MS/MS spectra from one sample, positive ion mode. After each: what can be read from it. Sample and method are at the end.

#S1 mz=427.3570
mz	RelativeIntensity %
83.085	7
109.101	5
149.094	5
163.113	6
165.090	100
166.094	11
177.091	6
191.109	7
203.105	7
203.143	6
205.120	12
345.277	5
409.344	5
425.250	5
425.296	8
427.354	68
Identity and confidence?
Ion formula C29H47O2+; adduct and structure open. Estimated probability 0.99. Observed at 443 s.
Fragment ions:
m/z 83.085 C6H11+
m/z 109.101 C8H13+
m/z 165.090 C10H13O2+
m/z 177.091 C11H13O2+
m/z 203.143 C14H19O+
m/z 345.277 C23H37O2+ (loss of C6H10)
m/z 409.344 C29H45O+ (loss of H2O)
m/z 427.354 C29H47O2+ (precursor)
Structure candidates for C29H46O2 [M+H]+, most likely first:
CC(C)=CCCC(C)=CCCC(C)CCCC1(C)CCc2c(C)c(O)c(C)c(C)c2O1 0.43
C=CC(C(C)CCC=C(C)CCCC(C)C)C1(C)CCc2c(C)c(O)c(C)c(C)c2O1 0.05
CC(C)=CCCC(C)=CCCC(C)=CCCC(C)CCc1c(C)c(O)c(C)c(C)c1O 0.03
other 0.49

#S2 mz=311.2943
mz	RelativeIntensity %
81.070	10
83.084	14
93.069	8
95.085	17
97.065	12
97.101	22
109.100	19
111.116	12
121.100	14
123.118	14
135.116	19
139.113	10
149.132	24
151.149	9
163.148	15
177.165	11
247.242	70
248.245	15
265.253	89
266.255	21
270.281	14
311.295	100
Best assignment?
Likely formula C20H38O2 ([M+H]+, ion C20H39O2+). Likely class: Fatty Acyls. Estimated probability 0.97. Observed at 453 s.
Fragment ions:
m/z 81.070 C6H9+
m/z 93.069 C7H9+
m/z 95.085 C7H11+
m/z 97.065 C6H9O+
m/z 97.101 C7H13+
m/z 109.100 C8H13+
m/z 111.116 C8H15+
m/z 121.100 C9H13+
m/z 135.116 C10H15+
m/z 149.132 C11H17+
m/z 163.148 C12H19+
m/z 247.242 C18H31+ (loss of C2H8O2)
m/z 265.253 C18H33O+ (loss of C2H6O)
m/z 311.295 C20H39O2+ (precursor)

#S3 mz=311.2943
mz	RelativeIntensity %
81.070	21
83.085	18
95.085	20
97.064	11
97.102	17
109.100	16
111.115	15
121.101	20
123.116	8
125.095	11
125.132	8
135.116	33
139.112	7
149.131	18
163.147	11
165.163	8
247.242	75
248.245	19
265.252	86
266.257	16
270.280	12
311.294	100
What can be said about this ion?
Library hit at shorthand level: FA 18:1 ethyl ester | C20H38O2 | [M+H]+. Belongs to fatty acid ester. Observed at 455 s.
Fragment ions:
m/z 81.070 C6H9+
m/z 83.085 C6H11+
m/z 95.085 C7H11+
m/z 97.064 C6H9O+
m/z 97.102 C7H13+
m/z 109.100 C8H13+
m/z 121.101 C9H13+
m/z 123.116 C9H15+
m/z 125.095 C8H13O+
m/z 125.132 C9H17+
m/z 135.116 C10H15+
m/z 139.112 C9H15O+
m/z 149.131 C11H17+
m/z 163.147 C12H19+
m/z 165.163 C12H21+
m/z 247.242 C18H31+ (loss of C2H8O2)
m/z 265.252 C18H33O+ (loss of C2H6O)
m/z 311.294 C20H39O2+ (precursor)

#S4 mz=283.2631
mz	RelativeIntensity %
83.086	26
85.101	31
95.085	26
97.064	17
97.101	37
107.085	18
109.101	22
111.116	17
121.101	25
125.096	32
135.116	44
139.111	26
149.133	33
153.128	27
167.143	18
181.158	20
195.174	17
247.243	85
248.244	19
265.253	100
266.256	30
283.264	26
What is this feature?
Ion formula C18H35O2+; adduct and structure open. Estimated probability 1.00. Observed at 458 s.
Fragment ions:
m/z 83.086 C6H11+
m/z 85.101 C6H13+
m/z 95.085 C7H11+
m/z 97.064 C6H9O+
m/z 97.101 C7H13+
m/z 107.085 C8H11+
m/z 109.101 C8H13+
m/z 111.116 C8H15+
m/z 121.101 C9H13+
m/z 125.096 C8H13O+
m/z 135.116 C10H15+
m/z 139.111 C9H15O+
m/z 149.133 C11H17+
m/z 167.143 C11H19O+
m/z 181.158 C12H21O+
m/z 195.174 C13H23O+ (loss of C5H12O)
m/z 265.253 C18H33O+ (loss of H2O)
m/z 283.264 C18H35O2+ (precursor)

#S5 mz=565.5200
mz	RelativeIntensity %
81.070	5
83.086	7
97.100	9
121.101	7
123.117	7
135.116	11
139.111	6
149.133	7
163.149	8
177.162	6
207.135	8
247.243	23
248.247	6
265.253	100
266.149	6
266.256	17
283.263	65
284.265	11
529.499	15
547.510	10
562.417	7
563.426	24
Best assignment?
Ion formula C36H69O4+; adduct and structure open. Likely class: Fatty Acyls. Estimated probability 1.00. Observed at 458 s.
Fragment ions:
m/z 81.070 C6H9+
m/z 83.086 C6H11+
m/z 97.100 C7H13+
m/z 121.101 C9H13+
m/z 123.117 C9H15+
m/z 135.116 C10H15+
m/z 139.111 C9H15O+
m/z 149.133 C11H17+
m/z 265.253 C18H33O+
m/z 283.263 C18H35O2+
m/z 547.510 C36H67O3+ (loss of H2O)

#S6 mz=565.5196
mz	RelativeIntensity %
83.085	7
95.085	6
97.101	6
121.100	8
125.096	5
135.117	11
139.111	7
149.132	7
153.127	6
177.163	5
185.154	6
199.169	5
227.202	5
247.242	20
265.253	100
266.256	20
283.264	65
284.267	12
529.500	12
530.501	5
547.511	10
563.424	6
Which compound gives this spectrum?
Ion formula C36H69O4+; adduct and structure open. Likely class: Fatty Acyls. Estimated probability 1.00. Observed at 459 s.
Fragment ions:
m/z 83.085 C6H11+
m/z 95.085 C7H11+
m/z 97.101 C7H13+
m/z 121.100 C9H13+
m/z 125.096 C8H13O+
m/z 135.117 C10H15+
m/z 139.111 C9H15O+
m/z 149.132 C11H17+
m/z 153.127 C10H17O+
m/z 177.163 C13H21+
m/z 185.154 C11H21O2+
m/z 199.169 C12H23O2+
m/z 247.242 C18H31+
m/z 265.253 C18H33O+
m/z 283.264 C18H35O2+

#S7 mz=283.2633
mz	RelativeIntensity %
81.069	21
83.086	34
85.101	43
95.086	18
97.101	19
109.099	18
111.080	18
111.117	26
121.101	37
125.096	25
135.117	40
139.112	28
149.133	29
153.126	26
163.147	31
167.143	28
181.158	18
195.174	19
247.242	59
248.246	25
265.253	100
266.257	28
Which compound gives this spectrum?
Ion formula C18H35O2+; adduct and structure open. Estimated probability 1.00. Observed at 460 s.
Fragment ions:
m/z 81.069 C6H9+
m/z 83.086 C6H11+
m/z 85.101 C6H13+
m/z 95.086 C7H11+
m/z 97.101 C7H13+
m/z 111.080 C7H11O+
m/z 111.117 C8H15+
m/z 121.101 C9H13+
m/z 125.096 C8H13O+
m/z 135.117 C10H15+
m/z 149.133 C11H17+
m/z 153.126 C10H17O+
m/z 167.143 C11H19O+
m/z 181.158 C12H21O+
m/z 195.174 C13H23O+ (loss of C5H12O)
m/z 247.242 C18H31+ (loss of 2 H2O)
m/z 265.253 C18H33O+ (loss of H2O)

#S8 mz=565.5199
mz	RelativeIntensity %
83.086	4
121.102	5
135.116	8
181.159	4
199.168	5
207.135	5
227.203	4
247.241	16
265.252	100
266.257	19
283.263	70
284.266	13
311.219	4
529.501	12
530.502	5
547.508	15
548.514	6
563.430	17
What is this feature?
Ion formula C36H69O4+; adduct and structure open. Likely class: Fatty Acyls. Estimated probability 1.00. Observed at 460 s.
Fragment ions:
m/z 83.086 C6H11+
m/z 135.116 C10H15+
m/z 181.159 C12H21O+
m/z 199.168 C12H23O2+
m/z 247.241 C18H31+
m/z 265.252 C18H33O+
m/z 283.263 C18H35O2+
m/z 311.219 C18H31O4+
m/z 547.508 C36H67O3+ (loss of H2O)

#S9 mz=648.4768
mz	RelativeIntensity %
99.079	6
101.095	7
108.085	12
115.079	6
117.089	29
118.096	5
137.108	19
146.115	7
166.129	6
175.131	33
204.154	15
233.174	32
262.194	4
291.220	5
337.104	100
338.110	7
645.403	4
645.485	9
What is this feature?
No confident match or formula. Observed at 471 s.

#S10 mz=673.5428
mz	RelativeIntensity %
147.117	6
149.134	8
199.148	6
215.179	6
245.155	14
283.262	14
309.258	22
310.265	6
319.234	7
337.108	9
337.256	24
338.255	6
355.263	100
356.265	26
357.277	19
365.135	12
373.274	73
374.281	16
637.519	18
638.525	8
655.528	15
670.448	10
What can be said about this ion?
Likely formula C42H72O6 ([M+H]+, ion C42H73O6+). Likely class: Steroids and steroid derivatives. Estimated probability 0.97. Observed at 518 s.
Fragment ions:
m/z 147.117 C11H15+
m/z 199.148 C15H19+
m/z 215.179 C16H23+
m/z 283.262 C18H35O2+
m/z 309.258 C23H33+
m/z 337.256 C17H37O6+
m/z 355.263 C24H35O2+
m/z 357.277 C24H37O2+
m/z 373.274 C24H37O3+
m/z 374.281 C24H38O3+•
m/z 637.519 C42H69O4+ (loss of 2 H2O)
m/z 655.528 C42H71O5+ (loss of H2O)

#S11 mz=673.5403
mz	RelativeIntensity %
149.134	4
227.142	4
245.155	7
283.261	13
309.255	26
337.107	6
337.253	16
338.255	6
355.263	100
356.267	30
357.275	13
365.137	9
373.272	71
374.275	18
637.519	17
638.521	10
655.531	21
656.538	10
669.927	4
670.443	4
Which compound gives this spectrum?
Likely formula C42H72O6 ([M+H]+, ion C42H73O6+). Likely class: Steroids and steroid derivatives. Estimated probability 0.98. Observed at 519 s.
Fragment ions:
m/z 227.142 C16H19O+
m/z 283.261 C18H35O2+
m/z 309.255 C23H33+
m/z 337.253 C24H33O+
m/z 355.263 C24H35O2+
m/z 373.272 C24H37O3+
m/z 637.519 C42H69O4+ (loss of 2 H2O)
m/z 655.531 C42H71O5+ (loss of H2O)

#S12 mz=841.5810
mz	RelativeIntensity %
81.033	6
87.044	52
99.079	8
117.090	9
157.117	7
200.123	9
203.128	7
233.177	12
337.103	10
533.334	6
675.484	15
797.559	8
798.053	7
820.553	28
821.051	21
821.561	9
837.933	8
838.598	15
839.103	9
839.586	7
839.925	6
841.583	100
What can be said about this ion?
Not annotated. Observed at 552 s.

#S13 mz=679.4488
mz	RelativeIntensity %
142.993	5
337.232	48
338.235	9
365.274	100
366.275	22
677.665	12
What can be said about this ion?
Unassigned. Observed at 578 s.

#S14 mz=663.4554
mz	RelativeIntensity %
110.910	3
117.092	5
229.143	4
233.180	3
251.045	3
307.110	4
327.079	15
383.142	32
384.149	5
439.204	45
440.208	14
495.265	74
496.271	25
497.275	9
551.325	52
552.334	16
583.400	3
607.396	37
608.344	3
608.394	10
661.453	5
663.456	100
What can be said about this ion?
Neutral formula C42H63O4P ([M+H]+); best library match Tris(2,4-di-tert-butylphenyl)phosphate, SMILES CC(C)(C)c1ccc(OP(=O)(Oc2ccc(C(C)(C)C)cc2C(C)(C)C)Oc2ccc(C(C)(C)C)cc2C(C)(C)C)c(C(C)(C)C)c1. Regioisomers cannot be ruled out by MS2. Compound class: Organic phosphoric acids and derivatives. Observed at 617 s.
Fragment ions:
m/z 495.265 C30H40O4P+
m/z 551.325 C34H48O4P+
m/z 552.334 C34H49O4P+•
m/z 608.394 C38H57O4P+•
m/z 663.456 C42H64O4P+ (precursor)

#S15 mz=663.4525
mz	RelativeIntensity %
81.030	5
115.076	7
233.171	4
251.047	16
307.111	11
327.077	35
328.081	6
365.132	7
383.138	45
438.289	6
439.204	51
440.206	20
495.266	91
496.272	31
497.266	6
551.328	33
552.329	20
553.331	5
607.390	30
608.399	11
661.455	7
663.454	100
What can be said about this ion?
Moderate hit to Tris(2,4-di-tert-butylphenyl)phosphate, CC(C)(C)c1ccc(OP(=O)(Oc2ccc(C(C)(C)C)cc2C(C)(C)C)Oc2ccc(C(C)(C)C)cc2C(C)(C)C)c(C(C)(C)C)c1; C42H63O4P as [M+H]+. The formula is firmer than the structure. Observed at 618 s.
Fragment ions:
m/z 327.077 C18H16O4P+
m/z 383.138 C22H24O4P+
m/z 439.204 C26H32O4P+
m/z 495.266 C30H40O4P+
m/z 496.272 C30H41O4P+•
m/z 551.328 C34H48O4P+
m/z 607.390 C38H56O4P+ (loss of C4H8)
m/z 608.399 C38H57O4P+•
m/z 663.454 C42H64O4P+ (precursor)

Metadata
Organism or sample type: Homo sapiens
Instrument: maXis
Study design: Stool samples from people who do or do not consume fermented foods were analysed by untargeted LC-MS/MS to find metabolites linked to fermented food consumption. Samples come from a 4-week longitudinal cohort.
Run details: material: feces
Title: Danone fermentation study
